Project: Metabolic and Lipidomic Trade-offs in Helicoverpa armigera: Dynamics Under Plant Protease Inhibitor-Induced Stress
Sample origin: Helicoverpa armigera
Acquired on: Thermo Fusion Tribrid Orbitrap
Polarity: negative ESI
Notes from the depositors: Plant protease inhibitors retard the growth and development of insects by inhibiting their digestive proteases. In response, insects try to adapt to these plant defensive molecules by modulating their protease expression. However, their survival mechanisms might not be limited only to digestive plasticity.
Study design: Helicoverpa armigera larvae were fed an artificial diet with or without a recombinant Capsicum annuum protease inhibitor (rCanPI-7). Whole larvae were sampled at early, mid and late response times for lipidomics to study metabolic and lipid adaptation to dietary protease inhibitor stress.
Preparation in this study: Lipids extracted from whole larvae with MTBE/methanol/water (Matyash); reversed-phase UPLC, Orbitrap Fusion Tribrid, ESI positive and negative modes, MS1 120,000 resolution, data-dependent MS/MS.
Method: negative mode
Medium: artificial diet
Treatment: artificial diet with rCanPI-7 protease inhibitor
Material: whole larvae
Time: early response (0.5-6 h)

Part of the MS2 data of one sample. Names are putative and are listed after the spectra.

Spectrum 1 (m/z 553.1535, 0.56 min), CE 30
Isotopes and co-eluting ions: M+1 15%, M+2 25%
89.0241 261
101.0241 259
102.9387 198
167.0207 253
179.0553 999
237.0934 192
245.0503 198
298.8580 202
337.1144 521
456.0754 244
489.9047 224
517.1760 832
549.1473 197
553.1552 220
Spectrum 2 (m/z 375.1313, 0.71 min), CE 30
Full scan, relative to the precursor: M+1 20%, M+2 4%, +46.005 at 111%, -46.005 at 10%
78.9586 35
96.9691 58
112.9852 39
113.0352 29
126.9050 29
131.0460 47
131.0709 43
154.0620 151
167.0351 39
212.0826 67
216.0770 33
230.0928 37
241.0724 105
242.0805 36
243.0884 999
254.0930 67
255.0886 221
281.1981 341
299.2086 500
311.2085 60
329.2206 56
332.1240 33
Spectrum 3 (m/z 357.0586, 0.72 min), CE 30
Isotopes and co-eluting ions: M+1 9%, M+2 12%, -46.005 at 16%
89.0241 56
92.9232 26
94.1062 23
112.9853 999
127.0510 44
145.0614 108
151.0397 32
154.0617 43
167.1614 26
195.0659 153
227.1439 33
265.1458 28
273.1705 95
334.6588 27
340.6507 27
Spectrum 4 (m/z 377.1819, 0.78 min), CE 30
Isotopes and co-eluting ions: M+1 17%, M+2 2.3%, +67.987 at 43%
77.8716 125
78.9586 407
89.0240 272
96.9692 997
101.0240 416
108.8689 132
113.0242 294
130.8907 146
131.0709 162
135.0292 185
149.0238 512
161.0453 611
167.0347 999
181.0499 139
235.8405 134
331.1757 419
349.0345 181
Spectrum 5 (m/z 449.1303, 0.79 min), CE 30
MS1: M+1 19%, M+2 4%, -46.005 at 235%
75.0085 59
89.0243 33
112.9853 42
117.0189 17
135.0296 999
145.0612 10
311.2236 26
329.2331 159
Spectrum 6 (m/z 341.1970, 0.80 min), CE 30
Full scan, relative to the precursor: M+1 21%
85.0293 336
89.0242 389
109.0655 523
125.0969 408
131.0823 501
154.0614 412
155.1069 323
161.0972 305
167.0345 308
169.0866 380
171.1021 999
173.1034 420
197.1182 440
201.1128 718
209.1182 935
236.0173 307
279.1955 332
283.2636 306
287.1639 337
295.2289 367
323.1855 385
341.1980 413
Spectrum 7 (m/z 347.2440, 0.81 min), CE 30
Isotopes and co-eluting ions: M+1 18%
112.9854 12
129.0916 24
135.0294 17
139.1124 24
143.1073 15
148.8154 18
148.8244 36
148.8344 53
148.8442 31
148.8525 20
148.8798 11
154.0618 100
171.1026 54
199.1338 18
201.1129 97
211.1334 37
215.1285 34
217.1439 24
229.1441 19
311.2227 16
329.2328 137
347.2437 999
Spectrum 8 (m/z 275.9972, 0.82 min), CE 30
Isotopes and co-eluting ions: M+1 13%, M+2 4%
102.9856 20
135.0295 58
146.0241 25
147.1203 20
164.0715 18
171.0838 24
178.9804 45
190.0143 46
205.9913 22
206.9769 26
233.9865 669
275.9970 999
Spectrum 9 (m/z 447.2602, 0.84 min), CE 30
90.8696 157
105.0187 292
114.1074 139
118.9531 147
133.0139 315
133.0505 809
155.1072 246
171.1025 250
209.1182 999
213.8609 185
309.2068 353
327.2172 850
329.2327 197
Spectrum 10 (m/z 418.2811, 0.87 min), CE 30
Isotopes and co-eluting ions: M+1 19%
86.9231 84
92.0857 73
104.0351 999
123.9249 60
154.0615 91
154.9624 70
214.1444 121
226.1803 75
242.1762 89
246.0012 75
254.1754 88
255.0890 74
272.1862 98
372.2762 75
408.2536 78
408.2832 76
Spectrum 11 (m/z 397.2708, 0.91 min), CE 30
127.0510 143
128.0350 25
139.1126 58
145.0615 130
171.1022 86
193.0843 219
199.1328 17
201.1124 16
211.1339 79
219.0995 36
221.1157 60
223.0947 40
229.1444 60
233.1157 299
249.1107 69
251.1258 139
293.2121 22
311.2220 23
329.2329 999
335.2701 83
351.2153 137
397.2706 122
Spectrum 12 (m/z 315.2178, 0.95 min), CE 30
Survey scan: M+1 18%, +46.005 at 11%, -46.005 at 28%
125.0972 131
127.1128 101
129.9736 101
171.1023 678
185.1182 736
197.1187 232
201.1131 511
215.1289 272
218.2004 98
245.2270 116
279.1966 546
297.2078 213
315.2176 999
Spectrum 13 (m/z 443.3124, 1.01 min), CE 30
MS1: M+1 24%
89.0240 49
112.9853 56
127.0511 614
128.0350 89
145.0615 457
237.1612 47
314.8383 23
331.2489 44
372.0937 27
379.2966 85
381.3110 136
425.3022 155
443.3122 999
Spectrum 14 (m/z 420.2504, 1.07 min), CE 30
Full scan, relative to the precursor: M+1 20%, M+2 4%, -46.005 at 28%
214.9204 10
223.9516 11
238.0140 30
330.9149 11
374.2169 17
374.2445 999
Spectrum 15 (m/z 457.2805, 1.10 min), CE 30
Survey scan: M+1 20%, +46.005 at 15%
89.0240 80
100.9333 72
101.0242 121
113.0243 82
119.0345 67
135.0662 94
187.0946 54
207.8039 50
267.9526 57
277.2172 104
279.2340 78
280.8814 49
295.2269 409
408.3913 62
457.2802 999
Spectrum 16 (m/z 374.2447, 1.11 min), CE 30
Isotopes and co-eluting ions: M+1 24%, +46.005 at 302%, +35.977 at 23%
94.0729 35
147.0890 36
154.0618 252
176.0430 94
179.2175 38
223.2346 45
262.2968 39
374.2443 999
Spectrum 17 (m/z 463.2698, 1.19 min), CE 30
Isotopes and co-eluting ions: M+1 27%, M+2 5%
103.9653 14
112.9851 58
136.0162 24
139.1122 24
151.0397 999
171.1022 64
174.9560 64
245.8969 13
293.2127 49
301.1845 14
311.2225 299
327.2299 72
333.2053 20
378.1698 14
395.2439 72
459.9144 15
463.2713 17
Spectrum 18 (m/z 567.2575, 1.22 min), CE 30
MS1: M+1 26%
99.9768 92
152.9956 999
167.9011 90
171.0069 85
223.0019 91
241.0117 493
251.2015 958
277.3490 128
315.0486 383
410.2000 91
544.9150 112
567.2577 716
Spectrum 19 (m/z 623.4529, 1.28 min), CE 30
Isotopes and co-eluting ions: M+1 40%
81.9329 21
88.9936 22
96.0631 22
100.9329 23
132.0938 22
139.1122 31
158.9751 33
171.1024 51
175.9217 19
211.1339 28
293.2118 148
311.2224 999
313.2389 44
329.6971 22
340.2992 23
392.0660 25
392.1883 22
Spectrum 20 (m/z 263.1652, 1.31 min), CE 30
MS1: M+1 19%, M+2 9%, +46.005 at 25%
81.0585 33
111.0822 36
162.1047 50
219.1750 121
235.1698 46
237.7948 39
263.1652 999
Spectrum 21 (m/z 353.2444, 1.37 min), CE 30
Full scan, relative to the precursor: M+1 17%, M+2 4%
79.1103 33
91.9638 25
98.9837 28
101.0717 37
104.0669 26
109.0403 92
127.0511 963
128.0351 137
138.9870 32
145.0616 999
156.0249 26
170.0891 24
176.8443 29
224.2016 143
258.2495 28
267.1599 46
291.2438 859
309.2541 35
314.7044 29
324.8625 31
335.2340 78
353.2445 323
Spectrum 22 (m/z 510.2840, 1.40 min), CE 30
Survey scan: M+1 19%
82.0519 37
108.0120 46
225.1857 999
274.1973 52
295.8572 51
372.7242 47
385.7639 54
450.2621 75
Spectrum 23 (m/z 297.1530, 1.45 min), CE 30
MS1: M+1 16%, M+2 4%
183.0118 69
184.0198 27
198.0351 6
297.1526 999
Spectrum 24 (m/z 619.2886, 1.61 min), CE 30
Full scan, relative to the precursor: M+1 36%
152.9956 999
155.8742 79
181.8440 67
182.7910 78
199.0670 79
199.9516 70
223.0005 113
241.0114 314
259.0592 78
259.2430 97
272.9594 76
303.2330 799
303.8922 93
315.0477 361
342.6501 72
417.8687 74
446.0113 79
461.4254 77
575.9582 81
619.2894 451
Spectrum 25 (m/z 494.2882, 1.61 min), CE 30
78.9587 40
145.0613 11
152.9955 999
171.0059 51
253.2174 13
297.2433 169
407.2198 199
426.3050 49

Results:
1 (553.1535): Likely formula C19H34O16 ([M+Cl]-, ion C19H34ClO16-).
Peak assignments: m/z 89.0241 C3H5O3-; m/z 101.0241 C4H5O3-; m/z 179.0553 C6H11O6-; m/z 245.0503 C6H13O10-; m/z 337.1144 C13H21O10-; m/z 517.1760 C19H33O16- loss of HCl; m/z 553.1552 C19H34ClO16- (precursor)
2 (375.1313): The ion is C17H19N4O6-. Class: Pteridines and derivatives.
Peak assignments: m/z 131.0460 C4H7N2O3-; m/z 131.0709 C6H11O3-; m/z 154.0620 C6H8N3O2-; m/z 212.0826 C12H10N3O- loss of C5H9NO5; m/z 243.0884 C12H11N4O2- loss of C5H8O4; m/z 254.0930 C14H12N3O2- loss of C3H7NO4
3 (357.0586): The ion is C16H14NaO8-. This ion alone may not settle the call. Estimated probability 0.96.
Peak assignments: m/z 89.0241 C3H5O3-; m/z 112.9853 C2H2NaO4-; m/z 195.0659 C10H11O4- loss of C6H3NaO4
4 (377.1819): The ion is C17H29O9-. Estimated probability 0.97.
Peak assignments: m/z 89.0240 C3H5O3-; m/z 101.0240 C4H5O3-; m/z 113.0242 C5H5O3-; m/z 131.0709 C6H11O3-; m/z 135.0292 C4H7O5-; m/z 149.0238 C8H5O3-; m/z 161.0453 C6H9O5-; m/z 167.0347 C8H7O4-; m/z 181.0499 C9H9O4- loss of C8H20O5; m/z 331.1757 C16H27O7- loss of CH2O2
5 (449.1303): The ion is C18H25O13-. This ion alone may not settle the call.
Peak assignments: m/z 75.0085 C2H3O3-; m/z 135.0296 C4H7O5-
6 (341.1970): Best ion formula, uncertain: C18H29O6-. Estimated probability 0.88.
Peak assignments: m/z 85.0293 C4H5O2-; m/z 89.0242 C3H5O3-; m/z 109.0655 C7H9O-; m/z 125.0969 C8H13O-; m/z 155.1069 C9H15O2- loss of C9H14O4; m/z 161.0972 C11H13O- loss of C7H16O5; m/z 167.0345 C8H7O4- loss of C10H22O2; m/z 169.0866 C9H13O3- loss of C9H16O3; m/z 171.1021 C9H15O3- loss of C9H14O3; m/z 197.1182 C11H17O3- loss of C7H12O3; m/z 201.1128 C10H17O4- loss of C8H12O2; m/z 209.1182 C12H17O3- loss of C6H12O3; m/z 279.1955 C17H27O3- loss of CH2O3; m/z 287.1639 C18H23O3- loss of 3 H2O; m/z 323.1855 C18H27O5- loss of H2O; m/z 341.1980 C18H29O6- (precursor)
7 (347.2440): Likely formula C18H36O6 ([M-H]-, ion C18H35O6-). Class: Fatty Acyls.
Peak assignments: m/z 129.0916 C7H13O2-; m/z 135.0294 C4H7O5-; m/z 139.1124 C9H15O-; m/z 143.1073 C8H15O2-; m/z 171.1026 C9H15O3- loss of C9H20O3; m/z 199.1338 C11H19O3- loss of C7H16O3; m/z 201.1129 C10H17O4- loss of C8H18O2; m/z 215.1285 C11H19O4- loss of C7H16O2; m/z 217.1439 C11H21O4- loss of C7H14O2; m/z 229.1441 C12H21O4- loss of C6H14O2; m/z 311.2227 C18H31O4- loss of 2 H2O; m/z 329.2328 C18H33O5- loss of H2O; m/z 347.2437 C18H35O6- (precursor)
Candidates for C18H36O6 [M-H]-, with the chance of each: 9,10,12,13-Tetrahydroxyoctadecanoic acid, CCCCCC(O)C(O)CC(O)C(O)CCCCCCCC(=O)O 0.49; 9,10,11,12-tetrahydroxyoctadecanoic acid, CCCCCCC(O)C(O)C(O)C(O)CCCCCCCC(=O)O 0.06; other 0.45
8 (275.9972): Likely formula C12H7NO5S ([M-H]-, ion C12H6NO5S-).
9 (447.2602): The ion is C22H39O9-. Class: Fatty Acyls.
Peak assignments: m/z 105.0187 C3H5O4-; m/z 133.0139 C4H5O5-; m/z 133.0505 C5H9O4-; m/z 155.1072 C9H15O2-; m/z 171.1025 C9H15O3-; m/z 209.1182 C12H17O3-; m/z 309.2068 C18H29O4- loss of C4H10O5; m/z 327.2172 C18H31O5- loss of C4H8O4; m/z 329.2327 C18H33O5- loss of C4H6O4
10 (418.2811): The ion is C21H40NO7-.
Peak assignments: m/z 104.0351 C3H6NO3-; m/z 214.1444 C11H20NO3-; m/z 226.1803 C13H24NO2- loss of C8H16O5; m/z 242.1762 C13H24NO3- loss of C8H16O4; m/z 254.1754 C14H24NO3- loss of C7H16O4; m/z 272.1862 C14H26NO4- loss of C7H14O3; m/z 372.2762 C20H38NO5- loss of CH2O2
11 (397.2708): Likely formula C21H38N2O5 ([M-H]-, ion C21H37N2O5-).
Peak assignments: m/z 127.0510 C5H7N2O2-; m/z 139.1126 C9H15O-; m/z 145.0615 C5H9N2O3-; m/z 171.1022 C9H15O3-; m/z 211.1339 C12H19O3- loss of C9H18N2O2; m/z 229.1444 C12H21O4- loss of C9H16N2O; m/z 329.2329 C18H33O5- loss of C3H4N2; m/z 335.2701 C20H35N2O2- loss of CH2O3; m/z 397.2706 C21H37N2O5- (precursor)
Candidates for C21H38N2O5 [M-H]-, with the chance of each: CCCCCCCCC(=O)CCCCCCC(=O)NC(CCC(N)=O)C(=O)O (in silico) 0.04; CCCCCCCC(=O)CCCCCCCC(=O)NC(CCC(N)=O)C(=O)O (in silico) 0.03; CCCCCCC(=O)CCCCCCCCC(=O)NC(CCC(N)=O)C(=O)O (in silico) 0.03; CCCCCC(=O)CCCCCCCCCC(=O)NC(CCC(N)=O)C(=O)O (in silico) 0.03; other 0.87
12 (315.2178): The ion is C17H31O5-.
Peak assignments: m/z 125.0972 C8H13O- loss of C9H18O4; m/z 127.1128 C8H15O- loss of C9H16O4; m/z 171.1023 C9H15O3- loss of C8H16O2; m/z 185.1182 C10H17O3- loss of C7H14O2; m/z 197.1187 C11H17O3- loss of C6H14O2; m/z 201.1131 C10H17O4- loss of C7H14O; m/z 215.1289 C11H19O4- loss of C6H12O; m/z 279.1966 C17H27O3- loss of 2 H2O; m/z 297.2078 C17H29O4- loss of H2O; m/z 315.2176 C17H31O5- (precursor)
13 (443.3124): Likely formula C23H44N2O6 ([M-H]-, ion C23H43N2O6-). Estimated probability 0.99.
Peak assignments: m/z 89.0240 C3H5O3-; m/z 127.0511 C5H7N2O2-; m/z 128.0350 C5H6NO3-; m/z 145.0615 C5H9N2O3-; m/z 237.1612 C13H21N2O2-; m/z 331.2489 C18H35O5- loss of C5H8N2O; m/z 379.2966 C22H39N2O3- loss of CH2O2 + H2O; m/z 381.3110 C22H41N2O3- loss of CH2O3; m/z 425.3022 C23H41N2O5- loss of H2O; m/z 443.3122 C23H43N2O6- (precursor)
Candidates for C23H44N2O6 [M-H]-, with the chance of each: CCCCCCCCC(O)C(O)CCCCCCCC(=O)NC(CCC(N)=O)C(=O)O (in silico) 0.15; CCCCCCCC(O)C(O)CCCCCCCCC(=O)NC(CCC(N)=O)C(=O)O (in silico) 0.04; NC(=O)CCC(NC(=O)CCCCCCCCC(O)CCCCCCCCO)C(=O)O (in silico) 0.03; other 0.78
14 (420.2504): The ion is C22H34N3O5-. Estimated probability 0.98.
Peak assignments: m/z 374.2445 C21H32N3O3- loss of CH2O2
15 (457.2805): Likely formula C24H42O8 ([M-H]-, ion C24H41O8-). Estimated probability 0.96.
Peak assignments: m/z 89.0240 C3H5O3-; m/z 101.0242 C4H5O3-; m/z 113.0243 C5H5O3-; m/z 119.0345 C4H7O4-; m/z 135.0662 C5H11O4-; m/z 277.2172 C18H29O2- loss of C6H12O6; m/z 279.2340 C18H31O2- loss of C6H10O6; m/z 295.2269 C18H31O3- loss of C6H10O5; m/z 457.2802 C24H41O8- (precursor)
Candidates for C24H42O8 [M-H]-, with the chance of each: O=C(O)CCCCCCCC=CCC=CCCCCCOC1OC(CO)C(O)C(O)C1O 0.19; CC(CCCC=CCC=CCCCCCCCC(=O)O)OC1OC(CO)C(O)C(O)C1O (in silico) 0.04; CCCCCC(C=CC=CCCCCCCCC(=O)O)OC1OC(CO)C(O)C(O)C1O (in silico) 0.03; other 0.74
16 (374.2447): The ion is C21H32N3O3-. This ion alone may not settle the call. Estimated probability 0.95.
Peak assignments: m/z 154.0618 C6H8N3O2-; m/z 374.2443 C21H32N3O3- (precursor)
17 (463.2698): The ion is C26H39O7-. Estimated probability 0.99.
Peak assignments: m/z 151.0397 C8H7O3-; m/z 171.1022 C9H15O3-; m/z 293.2127 C18H29O3- loss of C8H10O4; m/z 311.2225 C18H31O4- loss of C8H8O3; m/z 395.2439 C22H35O6- loss of C4H4O; m/z 463.2713 C26H39O7- (precursor)
18 (567.2575): Level 3: LPI 16:2 | C25H45O12P | [M-H]-. Double-bond position and branching are not determined.
Peak assignments: m/z 152.9956 C3H6O5P-; m/z 171.0069 C3H8O6P-; m/z 223.0019 C6H8O7P-; m/z 241.0117 C6H10O8P-; m/z 251.2015 C16H27O2-; m/z 315.0486 C9H16O10P-; m/z 567.2577 C25H44O12P- (precursor)
19 (623.4529): The ion is C36H63O8-.
Peak assignments: m/z 171.1024 C9H15O3-; m/z 293.2118 C18H29O3-; m/z 311.2224 C18H31O4-; m/z 313.2389 C18H33O4-
20 (263.1652): The ion is C16H23O3-. Estimated probability 0.90.
Peak assignments: m/z 111.0822 C7H11O- loss of C9H12O2; m/z 162.1047 C11H14O-•; m/z 219.1750 C15H23O- loss of CO2; m/z 235.1698 C15H23O2- loss of CO; m/z 263.1652 C16H23O3- (precursor)
Candidates for C16H24O3 [M-H]-, with the chance of each: 2-(3,5-ditert-butyl-4-hydroxyphenyl)acetic acid, CC(C)(C)c1cc(CC(=O)O)cc(C(C)(C)C)c1O 0.14; other 0.86
21 (353.2444): The ion is C19H33N2O4-. Possibly formed in the source.
Peak assignments: m/z 109.0403 C5H5N2O-; m/z 127.0511 C5H7N2O2-; m/z 128.0351 C5H6NO3-; m/z 145.0616 C5H9N2O3-; m/z 224.2016 C14H26NO- loss of C5H7NO3; m/z 267.1599 C15H23O4- loss of C4H10N2; m/z 291.2438 C18H31N2O- loss of CH2O3; m/z 335.2340 C19H31N2O3- loss of H2O; m/z 353.2445 C19H33N2O4- (precursor)
22 (510.2840): Fragments are those of a lysophosphatidylcholine. Mass fits LPC 14:1, C22H44NO7P, as [M+HCOO]-.
Peak assignments: m/z 225.1857 C14H25O2-; m/z 450.2621 C21H41NO7P- loss of C2H4O2
23 (297.1530): Likely formula C16H26O3S ([M-H]-, ion C16H25O3S-).
Peak assignments: m/z 183.0118 C8H7O3S- loss of C8H18; m/z 184.0198 C8H8O3S-•; m/z 297.1526 C16H25O3S- (precursor)
Candidates for C16H26O3S [M-H]-, with the chance of each: 4-decan-3-ylbenzenesulfonic acid, CCCCCCCC(CC)c1ccc(S(=O)(=O)O)cc1 0.19; 4-decan-2-ylbenzenesulfonic acid, CCCCCCCCC(C)c1ccc(S(=O)(=O)O)cc1 0.07; 4-decylbenzenesulfonic acid, CCCCCCCCCCc1ccc(S(=O)(=O)O)cc1 0.05; 4-decan-5-ylbenzenesulfonic acid, CCCCCC(CCCC)c1ccc(S(=O)(=O)O)cc1 0.04; C10-LAS, CCCCCCC(CCC)c1ccc(S(=O)(=O)O)cc1 0.04; other 0.61
24 (619.2886): lysophosphatidylinositol; LPI 20:4; C29H49O12P; [M-H]-. Double-bond position and branching are not determined.
Peak assignments: m/z 152.9956 C3H6O5P-; m/z 223.0005 C6H8O7P-; m/z 241.0114 C6H10O8P-; m/z 259.0592 C7H16O8P-; m/z 259.2430 C19H31-; m/z 303.2330 C20H31O2-; m/z 315.0477 C9H16O10P-; m/z 619.2894 C29H48O12P- (precursor)
25 (494.2882): Likely formula C23H46NO8P ([M-H]-, ion C23H45NO8P-). Class: Glycerophospholipids. Estimated probability 0.96.
Peak assignments: m/z 78.9587 O3P-; m/z 152.9955 C3H6O5P-; m/z 171.0059 C3H8O6P-; m/z 297.2433 C18H33O3- loss of C5H12NO5P; m/z 407.2198 C19H36O7P- loss of C4H9NO
